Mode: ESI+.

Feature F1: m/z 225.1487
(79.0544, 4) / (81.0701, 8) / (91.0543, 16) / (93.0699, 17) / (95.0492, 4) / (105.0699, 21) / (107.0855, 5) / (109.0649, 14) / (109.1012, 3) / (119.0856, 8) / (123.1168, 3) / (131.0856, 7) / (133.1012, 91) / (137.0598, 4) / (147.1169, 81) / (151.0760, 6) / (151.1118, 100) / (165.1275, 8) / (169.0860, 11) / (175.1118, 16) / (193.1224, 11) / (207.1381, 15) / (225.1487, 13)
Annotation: The ion is C13H21O3+. Confidence 1.00. It comes off at 9.2 min.
Assigned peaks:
79.0544 C6H7+
81.0701 C6H9+
91.0543 C7H7+
93.0699 C7H9+
95.0492 C6H7O+
105.0699 C8H9+
107.0855 C8H11+
109.0649 C7H9O+
119.0856 C9H11+
131.0856 C10H11+ (loss of C3H10O3)
137.0598 C8H9O2+ (loss of C5H12O)
147.1169 C11H15+ (loss of C2H6O3)
151.0760 C9H11O2+ (loss of C4H10O)
151.1118 C10H15O+ (loss of C3H6O2)
165.1275 C11H17O+ (loss of C2H4O2)
169.0860 C9H13O3+ (loss of C4H8)
175.1118 C12H15O+ (loss of CH6O2)
193.1224 C12H17O2+ (loss of CH4O)
207.1381 C13H19O2+ (loss of H2O)
225.1487 C13H21O3+ (precursor)

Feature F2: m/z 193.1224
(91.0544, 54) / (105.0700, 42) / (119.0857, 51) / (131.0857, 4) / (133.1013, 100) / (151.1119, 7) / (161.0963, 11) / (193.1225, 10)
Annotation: The ion is C12H17O2+. Confidence 1.00. It comes off at 9.3 min.
Assigned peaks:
91.0544 C7H7+
105.0700 C8H9+ (loss of C4H8O2)
119.0857 C9H11+ (loss of C3H6O2)
151.1119 C10H15O+ (loss of C2H2O)
161.0963 C11H13O+ (loss of CH4O)
193.1225 C12H17O2+ (precursor)

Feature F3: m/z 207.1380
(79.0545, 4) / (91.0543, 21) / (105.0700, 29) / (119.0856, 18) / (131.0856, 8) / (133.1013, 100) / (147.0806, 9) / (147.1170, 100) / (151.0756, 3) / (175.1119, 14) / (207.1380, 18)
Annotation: The ion is C13H19O2+. Confidence 1.00. It comes off at 9.2 min.
Assigned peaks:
91.0543 C7H7+
105.0700 C8H9+
119.0856 C9H11+ (loss of C4H8O2)
131.0856 C10H11+ (loss of C3H8O2)
147.0806 C10H11O+ (loss of C3H8O)
147.1170 C11H15+ (loss of C2H4O2)
175.1119 C12H15O+ (loss of CH4O)
207.1380 C13H19O2+ (precursor)

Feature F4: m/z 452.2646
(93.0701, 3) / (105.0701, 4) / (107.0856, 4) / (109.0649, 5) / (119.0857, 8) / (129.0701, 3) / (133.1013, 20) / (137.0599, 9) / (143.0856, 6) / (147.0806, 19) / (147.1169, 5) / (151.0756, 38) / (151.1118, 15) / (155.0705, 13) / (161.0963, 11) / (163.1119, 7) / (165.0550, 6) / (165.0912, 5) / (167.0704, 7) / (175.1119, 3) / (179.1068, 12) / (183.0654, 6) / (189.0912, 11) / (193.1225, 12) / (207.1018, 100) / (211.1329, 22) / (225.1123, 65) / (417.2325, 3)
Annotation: Ion C24H38NO7+, likely [M+NH4]+ of C24H34O7; structure open. Confidence 0.99. It comes off at 9.0 min.
Assigned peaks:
105.0701 C8H9+
109.0649 C7H9O+
119.0857 C9H11+
137.0599 C8H9O2+
143.0856 C11H11+
147.0806 C10H11O+
147.1169 C11H15+
151.0756 C9H11O2+
151.1118 C10H15O+
155.0705 C8H11O3+
161.0963 C11H13O+
163.1119 C11H15O+
165.0550 C9H9O3+
165.0912 C10H13O2+
167.0704 C9H11O3+
179.1068 C11H15O2+
183.0654 C9H11O4+
189.0912 C12H13O2+
193.1225 C12H17O2+
207.1018 C12H15O3+
211.1329 C12H19O3+
225.1123 C12H17O4+

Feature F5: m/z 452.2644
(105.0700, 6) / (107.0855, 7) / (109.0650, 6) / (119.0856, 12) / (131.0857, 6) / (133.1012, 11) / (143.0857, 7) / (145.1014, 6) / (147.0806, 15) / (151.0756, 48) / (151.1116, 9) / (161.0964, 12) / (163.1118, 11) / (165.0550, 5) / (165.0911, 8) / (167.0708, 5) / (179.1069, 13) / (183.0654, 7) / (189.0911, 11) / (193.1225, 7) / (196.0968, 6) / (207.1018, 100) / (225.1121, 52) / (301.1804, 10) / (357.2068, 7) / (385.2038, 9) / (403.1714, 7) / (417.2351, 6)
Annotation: Ion C24H38NO7+, likely [M+NH4]+ of C24H34O7; structure open. Confidence 0.98. It comes off at 9.1 min.
Assigned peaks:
105.0700 C8H9+
107.0855 C8H11+
109.0650 C7H9O+
119.0856 C9H11+
131.0857 C10H11+
143.0857 C11H11+
147.0806 C10H11O+
151.0756 C9H11O2+
151.1116 C10H15O+
161.0964 C11H13O+
163.1118 C11H15O+
165.0550 C9H9O3+
165.0911 C10H13O2+
167.0708 C9H11O3+
179.1069 C11H15O2+
183.0654 C9H11O4+
189.0911 C12H13O2+
193.1225 C12H17O2+
196.0968 C10H14NO3+
207.1018 C12H15O3+
225.1121 C12H17O4+
301.1804 C19H25O3+
357.2068 C22H29O4+ (loss of C2H9NO3)

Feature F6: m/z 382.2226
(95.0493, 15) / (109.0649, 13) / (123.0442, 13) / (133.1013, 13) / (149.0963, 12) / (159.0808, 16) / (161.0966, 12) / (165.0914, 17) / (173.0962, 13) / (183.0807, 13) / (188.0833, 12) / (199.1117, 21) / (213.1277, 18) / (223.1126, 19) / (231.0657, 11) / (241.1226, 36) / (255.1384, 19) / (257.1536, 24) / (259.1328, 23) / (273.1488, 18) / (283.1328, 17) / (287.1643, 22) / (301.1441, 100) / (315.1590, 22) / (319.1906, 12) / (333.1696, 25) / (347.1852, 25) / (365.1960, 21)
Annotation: Ion C20H32NO6+, likely [M+NH4]+ of C20H28O6; structure open. Confidence 1.00. It comes off at 9.1 min.
Assigned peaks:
95.0493 C6H7O+
109.0649 C7H9O+
123.0442 C7H7O2+
149.0963 C10H13O+
159.0808 C11H11O+
161.0966 C11H13O+
165.0914 C10H13O2+
173.0962 C12H13O+
183.0807 C13H11O+
188.0833 C12H12O2+•
199.1117 C14H15O+
255.1384 C17H19O2+
257.1536 C17H21O2+
273.1488 C17H21O3+
283.1328 C18H19O3+ (loss of C2H13NO3)
287.1643 C18H23O3+ (loss of C2H9NO3)
301.1441 C18H21O4+ (loss of C2H11NO2)
315.1590 C19H23O4+ (loss of CH9NO2)
319.1906 C19H27O4+ (loss of CH5NO2)
333.1696 C19H25O5+ (loss of CH7NO)
347.1852 C20H27O5+ (loss of H2O + NH3)
365.1960 C20H29O6+ (loss of NH3)

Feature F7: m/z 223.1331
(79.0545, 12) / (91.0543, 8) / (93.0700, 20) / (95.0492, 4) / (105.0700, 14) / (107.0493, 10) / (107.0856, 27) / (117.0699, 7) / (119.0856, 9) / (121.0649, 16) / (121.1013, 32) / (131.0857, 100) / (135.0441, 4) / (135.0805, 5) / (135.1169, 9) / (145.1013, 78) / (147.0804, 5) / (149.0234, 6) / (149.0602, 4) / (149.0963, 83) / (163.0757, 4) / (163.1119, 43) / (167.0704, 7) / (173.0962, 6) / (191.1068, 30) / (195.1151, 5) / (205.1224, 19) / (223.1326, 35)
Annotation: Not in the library, but it fragments like Methyl jasmonate (CCC=CCC1C(=O)CCC1CC(=O)OC) offset by -2.0157 = -H2. That gives C13H18O3 ([M+H]+). Suggests two fewer hydrogens (one more ring or double bond). The formula is firmer than the structure. It comes off at 9.1 min.
Assigned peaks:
79.0545 C6H7+
91.0543 C7H7+
93.0700 C7H9+
95.0492 C6H7O+
105.0700 C8H9+
107.0493 C7H7O+
107.0856 C8H11+
117.0699 C9H9+
119.0856 C9H11+
121.0649 C8H9O+
121.1013 C9H13+
131.0857 C10H11+ (loss of C3H8O3)
135.0441 C8H7O2+ (loss of C5H12O)
147.0804 C10H11O+ (loss of C3H8O2)
149.0602 C9H9O2+ (loss of C4H10O)
149.0963 C10H13O+ (loss of C3H6O2)
163.0757 C10H11O2+ (loss of C3H8O)
163.1119 C11H15O+ (loss of C2H4O2)
167.0704 C9H11O3+ (loss of C4H8)
173.0962 C12H13O+ (loss of CH6O2)
191.1068 C12H15O2+ (loss of CH4O)
205.1224 C13H17O2+ (loss of H2O)
223.1326 C13H19O3+ (precursor)

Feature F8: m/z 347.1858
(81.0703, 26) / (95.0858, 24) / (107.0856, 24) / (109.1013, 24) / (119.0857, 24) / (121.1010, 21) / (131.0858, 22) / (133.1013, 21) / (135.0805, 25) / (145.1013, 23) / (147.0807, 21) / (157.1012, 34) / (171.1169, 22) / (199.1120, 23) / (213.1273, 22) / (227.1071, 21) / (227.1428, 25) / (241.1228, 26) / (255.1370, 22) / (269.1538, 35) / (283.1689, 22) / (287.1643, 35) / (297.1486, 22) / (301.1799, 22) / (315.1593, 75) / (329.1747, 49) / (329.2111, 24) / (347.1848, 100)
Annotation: The ion is C20H27O5+. Confidence 1.00. It comes off at 9.0 min.
Assigned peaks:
81.0703 C6H9+
95.0858 C7H11+
107.0856 C8H11+
109.1013 C8H13+
119.0857 C9H11+
121.1010 C9H13+
131.0858 C10H11+
135.0805 C9H11O+
147.0807 C10H11O+
157.1012 C12H13+
171.1169 C13H15+
199.1120 C14H15O+
213.1273 C15H17O+
227.1071 C15H15O2+
227.1428 C16H19O+
241.1228 C16H17O2+
269.1538 C18H21O2+ (loss of C2H6O3)
283.1689 C19H23O2+ (loss of CH2O2 + H2O)
287.1643 C18H23O3+ (loss of C2H4O2)
297.1486 C19H21O3+ (loss of CH6O2)
301.1799 C19H25O3+ (loss of CH2O2)
315.1593 C19H23O4+ (loss of CH4O)
329.1747 C20H25O4+ (loss of H2O)
347.1848 C20H27O5+ (precursor)

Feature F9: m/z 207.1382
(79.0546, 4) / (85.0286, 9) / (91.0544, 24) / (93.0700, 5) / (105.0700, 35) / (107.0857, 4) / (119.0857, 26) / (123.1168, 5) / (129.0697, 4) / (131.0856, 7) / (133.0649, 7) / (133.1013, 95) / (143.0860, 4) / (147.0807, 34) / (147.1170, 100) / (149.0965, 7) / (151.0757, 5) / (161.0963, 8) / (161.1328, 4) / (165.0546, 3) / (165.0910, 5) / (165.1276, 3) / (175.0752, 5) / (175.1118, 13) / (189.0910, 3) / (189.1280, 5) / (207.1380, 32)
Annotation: The ion is C13H19O2+. Confidence 1.00. It comes off at 9.1 min.
Assigned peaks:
79.0546 C6H7+
85.0286 C4H5O2+
91.0544 C7H7+
93.0700 C7H9+
105.0700 C8H9+
107.0857 C8H11+
119.0857 C9H11+ (loss of C4H8O2)
123.1168 C9H15+ (loss of C4H4O2)
129.0697 C10H9+ (loss of C3H10O2)
131.0856 C10H11+ (loss of C3H8O2)
133.0649 C9H9O+ (loss of C4H10O)
147.0807 C10H11O+ (loss of C3H8O)
147.1170 C11H15+ (loss of C2H4O2)
149.0965 C10H13O+ (loss of C3H6O)
151.0757 C9H11O2+ (loss of C4H8)
161.0963 C11H13O+ (loss of C2H6O)
165.0910 C10H13O2+ (loss of C3H6)
175.1118 C12H15O+ (loss of CH4O)
189.1280 C13H17O+ (loss of H2O)
207.1380 C13H19O2+ (precursor)

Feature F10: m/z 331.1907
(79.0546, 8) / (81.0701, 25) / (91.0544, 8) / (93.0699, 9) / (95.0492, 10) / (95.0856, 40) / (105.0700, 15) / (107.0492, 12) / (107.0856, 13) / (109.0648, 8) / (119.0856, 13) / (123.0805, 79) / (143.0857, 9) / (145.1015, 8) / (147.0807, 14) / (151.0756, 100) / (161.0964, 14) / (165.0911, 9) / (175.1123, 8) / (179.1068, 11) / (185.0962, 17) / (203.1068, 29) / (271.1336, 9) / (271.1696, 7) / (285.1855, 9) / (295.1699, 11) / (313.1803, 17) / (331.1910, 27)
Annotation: The ion is C20H27O4+. Confidence 1.00. It comes off at 9.1 min.
Assigned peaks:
79.0546 C6H7+
81.0701 C6H9+
91.0544 C7H7+
93.0699 C7H9+
95.0492 C6H7O+
95.0856 C7H11+
105.0700 C8H9+
107.0492 C7H7O+
107.0856 C8H11+
109.0648 C7H9O+
119.0856 C9H11+
123.0805 C8H11O+
143.0857 C11H11+
147.0807 C10H11O+
151.0756 C9H11O2+
161.0964 C11H13O+
165.0911 C10H13O2+
175.1123 C12H15O+
179.1068 C11H15O2+
185.0962 C13H13O+
203.1068 C13H15O2+
271.1336 C17H19O3+ (loss of C3H8O)
271.1696 C18H23O2+ (loss of C2H4O2)
285.1855 C19H25O2+ (loss of CH2O2)
295.1699 C20H23O2+ (loss of 2 H2O)
313.1803 C20H25O3+ (loss of H2O)
331.1910 C20H27O4+ (precursor)

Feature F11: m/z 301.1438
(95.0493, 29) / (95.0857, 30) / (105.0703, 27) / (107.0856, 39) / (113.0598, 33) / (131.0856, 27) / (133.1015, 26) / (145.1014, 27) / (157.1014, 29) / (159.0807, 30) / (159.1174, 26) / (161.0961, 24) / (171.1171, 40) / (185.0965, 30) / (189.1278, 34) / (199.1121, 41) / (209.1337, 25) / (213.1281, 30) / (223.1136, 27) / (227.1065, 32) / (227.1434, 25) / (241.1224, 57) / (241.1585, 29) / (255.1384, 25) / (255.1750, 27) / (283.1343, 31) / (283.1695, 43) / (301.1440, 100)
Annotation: The ion is C18H21O4+. Confidence 0.95. It comes off at 9.3 min.
Assigned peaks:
95.0493 C6H7O+
95.0857 C7H11+
105.0703 C8H9+
107.0856 C8H11+
113.0598 C6H9O2+
131.0856 C10H11+
157.1014 C12H13+
159.0807 C11H11O+
159.1174 C12H15+
161.0961 C11H13O+
171.1171 C13H15+
185.0965 C13H13O+
189.1278 C13H17O+
199.1121 C14H15O+
213.1281 C15H17O+ (loss of C3H4O3)
227.1065 C15H15O2+ (loss of C3H6O2)
227.1434 C16H19O+ (loss of C2H2O3)
241.1224 C16H17O2+ (loss of C2H4O2)
255.1384 C17H19O2+ (loss of CH2O2)
301.1440 C18H21O4+ (precursor)

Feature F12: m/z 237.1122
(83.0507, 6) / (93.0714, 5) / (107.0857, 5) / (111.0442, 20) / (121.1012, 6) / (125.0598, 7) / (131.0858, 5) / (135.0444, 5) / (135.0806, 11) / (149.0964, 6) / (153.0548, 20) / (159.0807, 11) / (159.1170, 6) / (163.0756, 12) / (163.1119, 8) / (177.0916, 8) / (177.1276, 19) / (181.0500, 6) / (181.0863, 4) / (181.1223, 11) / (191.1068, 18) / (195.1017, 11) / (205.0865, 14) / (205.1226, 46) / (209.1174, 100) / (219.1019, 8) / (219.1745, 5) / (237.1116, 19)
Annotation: The ion is C13H17O4+. Confidence 0.99. It comes off at 9.1 min.
Assigned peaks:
107.0857 C8H11+
111.0442 C6H7O2+
121.1012 C9H13+
125.0598 C7H9O2+
131.0858 C10H11+
135.0444 C8H7O2+
135.0806 C9H11O+
149.0964 C10H13O+ (loss of C3H4O3)
153.0548 C8H9O3+ (loss of C5H8O)
159.0807 C11H11O+ (loss of C2H6O3)
159.1170 C12H15+ (loss of CH2O4)
163.0756 C10H11O2+ (loss of C3H6O2)
163.1119 C11H15O+ (loss of C2H2O3)
177.0916 C11H13O2+ (loss of C2H4O2)
181.0500 C9H9O4+ (loss of C4H8)
181.0863 C10H13O3+ (loss of C3H4O)
181.1223 C11H17O2+ (loss of C2O2)
191.1068 C12H15O2+ (loss of CH2O2)
195.1017 C11H15O3+ (loss of C2H2O)
205.0865 C12H13O3+ (loss of CH4O)
209.1174 C12H17O3+ (loss of CO)
219.1019 C13H15O3+ (loss of H2O)
237.1116 C13H17O4+ (precursor)

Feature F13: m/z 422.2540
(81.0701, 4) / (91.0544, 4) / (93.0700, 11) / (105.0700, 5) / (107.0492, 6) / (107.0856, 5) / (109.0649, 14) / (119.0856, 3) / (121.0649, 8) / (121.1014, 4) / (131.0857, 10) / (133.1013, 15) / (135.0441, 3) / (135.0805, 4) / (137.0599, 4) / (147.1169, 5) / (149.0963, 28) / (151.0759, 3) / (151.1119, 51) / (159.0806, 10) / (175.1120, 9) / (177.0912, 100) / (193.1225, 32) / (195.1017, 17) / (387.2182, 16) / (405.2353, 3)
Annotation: Ion C23H36NO6+, likely [M+NH4]+ of C23H32O6; structure open. Confidence 0.98. It comes off at 9.1 min.
Assigned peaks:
93.0700 C7H9+
105.0700 C8H9+
107.0492 C7H7O+
107.0856 C8H11+
109.0649 C7H9O+
121.0649 C8H9O+
121.1014 C9H13+
131.0857 C10H11+
135.0805 C9H11O+
137.0599 C8H9O2+
147.1169 C11H15+
149.0963 C10H13O+
151.1119 C10H15O+
159.0806 C11H11O+
175.1120 C12H15O+
177.0912 C11H13O2+
193.1225 C12H17O2+
195.1017 C11H15O3+

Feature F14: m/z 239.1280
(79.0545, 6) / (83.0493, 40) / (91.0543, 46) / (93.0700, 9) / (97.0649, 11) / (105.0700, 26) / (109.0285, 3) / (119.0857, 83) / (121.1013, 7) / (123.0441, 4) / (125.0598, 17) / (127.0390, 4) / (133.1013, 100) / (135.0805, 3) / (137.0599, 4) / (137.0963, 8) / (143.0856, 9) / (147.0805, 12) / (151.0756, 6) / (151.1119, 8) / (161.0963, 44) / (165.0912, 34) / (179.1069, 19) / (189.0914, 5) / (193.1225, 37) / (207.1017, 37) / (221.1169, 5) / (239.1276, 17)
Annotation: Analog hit: Methyl jasmonate | CCC=CCC1C(=O)CCC1CC(=O)OC | [M+H]+ | delta +13.9793 | +O -H2. Ion C13H19O4+, neutral C13H18O4. Treat the relationship as a lead only. It comes off at 9.2 min.
Assigned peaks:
79.0545 C6H7+
83.0493 C5H7O+
91.0543 C7H7+
93.0700 C7H9+
97.0649 C6H9O+
105.0700 C8H9+
109.0285 C6H5O2+
119.0857 C9H11+
121.1013 C9H13+
123.0441 C7H7O2+
125.0598 C7H9O2+
135.0805 C9H11O+
137.0599 C8H9O2+
137.0963 C9H13O+
147.0805 C10H11O+ (loss of C3H8O3)
151.0756 C9H11O2+ (loss of C4H8O2)
151.1119 C10H15O+ (loss of C3H4O3)
161.0963 C11H13O+ (loss of C2H6O3)
165.0912 C10H13O2+ (loss of C3H6O2)
179.1069 C11H15O2+ (loss of C2H4O2)
189.0914 C12H13O2+ (loss of CH6O2)
193.1225 C12H17O2+ (loss of CH2O2)
207.1017 C12H15O3+ (loss of CH4O)
221.1169 C13H17O3+ (loss of H2O)
239.1276 C13H19O4+ (precursor)

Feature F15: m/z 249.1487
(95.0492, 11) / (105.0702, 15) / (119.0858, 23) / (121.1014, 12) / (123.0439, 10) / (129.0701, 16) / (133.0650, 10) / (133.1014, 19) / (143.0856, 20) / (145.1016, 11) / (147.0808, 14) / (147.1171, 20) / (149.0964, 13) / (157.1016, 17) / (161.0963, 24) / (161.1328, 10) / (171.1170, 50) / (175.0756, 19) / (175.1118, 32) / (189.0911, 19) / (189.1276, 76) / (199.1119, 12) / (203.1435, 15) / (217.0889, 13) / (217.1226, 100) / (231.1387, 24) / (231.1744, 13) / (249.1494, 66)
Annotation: The ion is C15H21O3+. Confidence 1.00. It comes off at 9.1 min.
Assigned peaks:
95.0492 C6H7O+
105.0702 C8H9+
119.0858 C9H11+
121.1014 C9H13+
123.0439 C7H7O2+
129.0701 C10H9+
133.0650 C9H9O+
143.0856 C11H11+
147.0808 C10H11O+
147.1171 C11H15+
149.0964 C10H13O+
157.1016 C12H13+ (loss of C3H8O3)
161.0963 C11H13O+ (loss of C4H8O2)
161.1328 C12H17+ (loss of C3H4O3)
171.1170 C13H15+ (loss of C2H6O3)
175.0756 C11H11O2+ (loss of C4H10O)
175.1118 C12H15O+ (loss of C3H6O2)
189.0911 C12H13O2+ (loss of C3H8O)
189.1276 C13H17O+ (loss of C2H4O2)
199.1119 C14H15O+ (loss of CH6O2)
203.1435 C14H19O+ (loss of CH2O2)
217.1226 C14H17O2+ (loss of CH4O)
231.1387 C15H19O2+ (loss of H2O)
249.1494 C15H21O3+ (precursor)

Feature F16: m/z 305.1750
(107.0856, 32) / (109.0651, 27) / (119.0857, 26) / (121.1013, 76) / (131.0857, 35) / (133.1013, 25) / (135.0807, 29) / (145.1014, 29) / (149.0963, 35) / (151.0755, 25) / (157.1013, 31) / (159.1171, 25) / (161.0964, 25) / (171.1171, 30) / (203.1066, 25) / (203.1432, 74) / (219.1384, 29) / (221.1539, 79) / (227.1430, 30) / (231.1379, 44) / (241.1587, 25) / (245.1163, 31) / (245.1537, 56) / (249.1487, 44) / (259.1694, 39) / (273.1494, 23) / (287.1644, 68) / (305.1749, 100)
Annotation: The ion is C18H25O4+. Confidence 1.00. It comes off at 9.0 min.
Assigned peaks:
107.0856 C8H11+
109.0651 C7H9O+
119.0857 C9H11+
121.1013 C9H13+
131.0857 C10H11+
135.0807 C9H11O+
149.0963 C10H13O+
151.0755 C9H11O2+
157.1013 C12H13+
159.1171 C12H15+
161.0964 C11H13O+
171.1171 C13H15+
203.1066 C13H15O2+
203.1432 C14H19O+
219.1384 C14H19O2+ (loss of C4H6O2)
221.1539 C14H21O2+ (loss of C4H4O2)
227.1430 C16H19O+ (loss of C2H6O3)
231.1379 C15H19O2+ (loss of C3H6O2)
241.1587 C17H21O+ (loss of CH2O2 + H2O)
245.1537 C16H21O2+ (loss of C2H4O2)
249.1487 C15H21O3+ (loss of C3H4O)
259.1694 C17H23O2+ (loss of CH2O2)
273.1494 C17H21O3+ (loss of CH4O)
287.1644 C18H23O3+ (loss of H2O)
305.1749 C18H25O4+ (precursor)

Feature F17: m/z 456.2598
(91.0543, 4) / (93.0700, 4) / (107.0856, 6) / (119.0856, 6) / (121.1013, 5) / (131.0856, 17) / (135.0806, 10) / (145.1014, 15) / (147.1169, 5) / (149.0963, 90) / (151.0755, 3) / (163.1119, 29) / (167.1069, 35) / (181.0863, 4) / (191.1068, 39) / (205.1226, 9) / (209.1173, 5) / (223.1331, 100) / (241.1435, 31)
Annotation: Ion C23H38NO8+, likely [M+NH4]+ of C23H34O8; structure open. Confidence 0.99. It comes off at 9.0 min.
Assigned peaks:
93.0700 C7H9+
107.0856 C8H11+
119.0856 C9H11+
121.1013 C9H13+
131.0856 C10H11+
135.0806 C9H11O+
147.1169 C11H15+
149.0963 C10H13O+
163.1119 C11H15O+
167.1069 C10H15O2+
181.0863 C10H13O3+
191.1068 C12H15O2+
205.1226 C13H17O2+
209.1173 C12H17O3+
223.1331 C13H19O3+
241.1435 C13H21O4+

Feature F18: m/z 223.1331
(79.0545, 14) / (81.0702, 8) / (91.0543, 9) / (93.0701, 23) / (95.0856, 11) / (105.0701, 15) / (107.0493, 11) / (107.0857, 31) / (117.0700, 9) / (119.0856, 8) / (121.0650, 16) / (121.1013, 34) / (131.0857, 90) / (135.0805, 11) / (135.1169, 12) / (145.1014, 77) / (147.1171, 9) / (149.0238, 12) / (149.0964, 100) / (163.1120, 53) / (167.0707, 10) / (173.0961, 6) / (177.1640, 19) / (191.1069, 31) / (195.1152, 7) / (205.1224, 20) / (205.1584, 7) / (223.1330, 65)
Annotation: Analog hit: Methyl jasmonate | CCC=CCC1C(=O)CCC1CC(=O)OC | [M+H]+ | delta -2.0157 | -H2. Likely C13H18O3, observed as [M+H]+. Reads as two fewer hydrogens (one more ring or double bond). Treat the relationship as a lead only. It comes off at 9.2 min.
Assigned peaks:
79.0545 C6H7+
81.0702 C6H9+
91.0543 C7H7+
93.0701 C7H9+
95.0856 C7H11+
105.0701 C8H9+
107.0493 C7H7O+
107.0857 C8H11+
117.0700 C9H9+
119.0856 C9H11+
121.0650 C8H9O+
121.1013 C9H13+
131.0857 C10H11+ (loss of C3H8O3)
147.1171 C11H15+ (loss of C2H4O3)
149.0964 C10H13O+ (loss of C3H6O2)
163.1120 C11H15O+ (loss of C2H4O2)
167.0707 C9H11O3+ (loss of C4H8)
173.0961 C12H13O+ (loss of CH6O2)
191.1069 C12H15O2+ (loss of CH4O)
205.1224 C13H17O2+ (loss of H2O)
223.1330 C13H19O3+ (precursor)

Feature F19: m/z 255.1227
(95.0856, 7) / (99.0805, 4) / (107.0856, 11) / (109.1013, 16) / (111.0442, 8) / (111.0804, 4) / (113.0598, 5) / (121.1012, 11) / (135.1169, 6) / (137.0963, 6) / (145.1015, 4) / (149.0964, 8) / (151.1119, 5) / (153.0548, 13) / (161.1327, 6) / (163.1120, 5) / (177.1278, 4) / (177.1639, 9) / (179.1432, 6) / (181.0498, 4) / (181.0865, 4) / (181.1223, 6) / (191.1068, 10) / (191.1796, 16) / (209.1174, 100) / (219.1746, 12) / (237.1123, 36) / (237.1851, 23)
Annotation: The ion is C13H19O5+. Confidence 1.00. It comes off at 9.2 min.
Assigned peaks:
95.0856 C7H11+
107.0856 C8H11+
109.1013 C8H13+
111.0442 C6H7O2+
113.0598 C6H9O2+
121.1012 C9H13+
135.1169 C10H15+
137.0963 C9H13O+
149.0964 C10H13O+
151.1119 C10H15O+
153.0548 C8H9O3+
163.1120 C11H15O+ (loss of C2H4O4)
181.0865 C10H13O3+ (loss of C3H6O2)
181.1223 C11H17O2+ (loss of C2H2O3)
191.1068 C12H15O2+ (loss of CH2O2 + H2O)
209.1174 C12H17O3+ (loss of CH2O2)
237.1123 C13H17O4+ (loss of H2O)

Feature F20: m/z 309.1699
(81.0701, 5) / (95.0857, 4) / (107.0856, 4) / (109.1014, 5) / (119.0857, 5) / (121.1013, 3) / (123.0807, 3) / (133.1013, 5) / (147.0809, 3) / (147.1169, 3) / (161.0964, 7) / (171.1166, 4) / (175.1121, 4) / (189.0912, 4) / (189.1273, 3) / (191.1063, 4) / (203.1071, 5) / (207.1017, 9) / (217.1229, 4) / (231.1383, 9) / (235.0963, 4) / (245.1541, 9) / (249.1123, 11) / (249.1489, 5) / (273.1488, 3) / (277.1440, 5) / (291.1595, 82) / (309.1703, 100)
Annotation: Ion C17H25O5+, likely [M+H]+ of C17H24O5; structure open. Confidence 0.95. It comes off at 9.1 min.
Assigned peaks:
81.0701 C6H9+
95.0857 C7H11+
107.0856 C8H11+
109.1014 C8H13+
119.0857 C9H11+
121.1013 C9H13+
147.0809 C10H11O+
147.1169 C11H15+
161.0964 C11H13O+
171.1166 C13H15+
175.1121 C12H15O+
189.0912 C12H13O2+
189.1273 C13H17O+
191.1063 C12H15O2+
203.1071 C13H15O2+
207.1017 C12H15O3+
217.1229 C14H17O2+ (loss of C3H8O3)
231.1383 C15H19O2+ (loss of C2H6O3)
235.0963 C13H15O4+ (loss of C4H10O)
245.1541 C16H21O2+ (loss of CH2O2 + H2O)
249.1123 C14H17O4+ (loss of C3H8O)
249.1489 C15H21O3+ (loss of C2H4O2)
273.1488 C17H21O3+ (loss of 2 H2O)
277.1440 C16H21O4+ (loss of CH4O)
291.1595 C17H23O4+ (loss of H2O)
309.1703 C17H25O5+ (precursor)

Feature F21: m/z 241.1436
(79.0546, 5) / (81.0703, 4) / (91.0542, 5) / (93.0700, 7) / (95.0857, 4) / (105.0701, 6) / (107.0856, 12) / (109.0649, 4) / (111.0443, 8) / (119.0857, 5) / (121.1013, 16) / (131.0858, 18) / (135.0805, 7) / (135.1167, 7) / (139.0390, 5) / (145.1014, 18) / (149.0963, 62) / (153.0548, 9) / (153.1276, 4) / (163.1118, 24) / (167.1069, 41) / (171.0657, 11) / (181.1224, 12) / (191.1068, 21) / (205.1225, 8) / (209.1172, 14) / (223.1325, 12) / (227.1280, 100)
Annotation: The ion is C13H21O4+. Confidence 1.00. Possibly an in-source product of F17. It comes off at 9.0 min.
Assigned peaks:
79.0546 C6H7+
81.0703 C6H9+
91.0542 C7H7+
93.0700 C7H9+
95.0857 C7H11+
105.0701 C8H9+
107.0856 C8H11+
111.0443 C6H7O2+
119.0857 C9H11+
121.1013 C9H13+
131.0858 C10H11+
135.0805 C9H11O+
135.1167 C10H15+
139.0390 C7H7O3+
149.0963 C10H13O+ (loss of C3H8O3)
153.0548 C8H9O3+ (loss of C5H12O)
163.1118 C11H15O+ (loss of C2H6O3)
167.1069 C10H15O2+ (loss of C3H6O2)
171.0657 C8H11O4+ (loss of C5H10)
181.1224 C11H17O2+ (loss of C2H4O2)
191.1068 C12H15O2+ (loss of CH6O2)
205.1225 C13H17O2+ (loss of 2 H2O)
209.1172 C12H17O3+ (loss of CH4O)
223.1325 C13H19O3+ (loss of H2O)
227.1280 C12H19O4+ (loss of CH2)

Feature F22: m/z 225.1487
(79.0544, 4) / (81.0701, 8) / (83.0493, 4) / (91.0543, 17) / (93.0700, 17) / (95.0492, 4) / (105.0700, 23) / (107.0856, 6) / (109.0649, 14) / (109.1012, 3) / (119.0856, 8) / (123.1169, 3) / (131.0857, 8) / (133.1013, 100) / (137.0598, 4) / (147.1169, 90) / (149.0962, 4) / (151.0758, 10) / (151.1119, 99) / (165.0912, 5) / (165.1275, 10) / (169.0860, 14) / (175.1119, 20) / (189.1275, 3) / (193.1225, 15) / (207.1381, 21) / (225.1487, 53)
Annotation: Ion C13H21O3+, likely [M+H]+ of C13H20O3; structure open. Confidence 0.96. It comes off at 9.1 min.
Possible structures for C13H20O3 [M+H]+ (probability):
Methyl jasmonate, CCC=CCC1C(=O)CCC1CC(=O)OC 22%
something else 78%
Assigned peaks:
81.0701 C6H9+
83.0493 C5H7O+
91.0543 C7H7+
93.0700 C7H9+
95.0492 C6H7O+
105.0700 C8H9+
107.0856 C8H11+
109.0649 C7H9O+
119.0856 C9H11+
131.0857 C10H11+ (loss of C3H10O3)
137.0598 C8H9O2+ (loss of C5H12O)
147.1169 C11H15+ (loss of C2H6O3)
149.0962 C10H13O+ (loss of C3H8O2)
151.0758 C9H11O2+ (loss of C4H10O)
151.1119 C10H15O+ (loss of C3H6O2)
165.0912 C10H13O2+ (loss of C3H8O)
165.1275 C11H17O+ (loss of C2H4O2)
169.0860 C9H13O3+ (loss of C4H8)
175.1119 C12H15O+ (loss of CH6O2)
193.1225 C12H17O2+ (loss of CH4O)
207.1381 C13H19O2+ (loss of H2O)
225.1487 C13H21O3+ (precursor)

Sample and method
Source given for the study: Ocean Environmental Samples
MS platform: Q Exactive
Method: Q Exactive
Setting: ocean, CCE P2107 cruise
Dataset: 220420 CCEP2107JA EnvMetabOrbi
Tags: Ocean
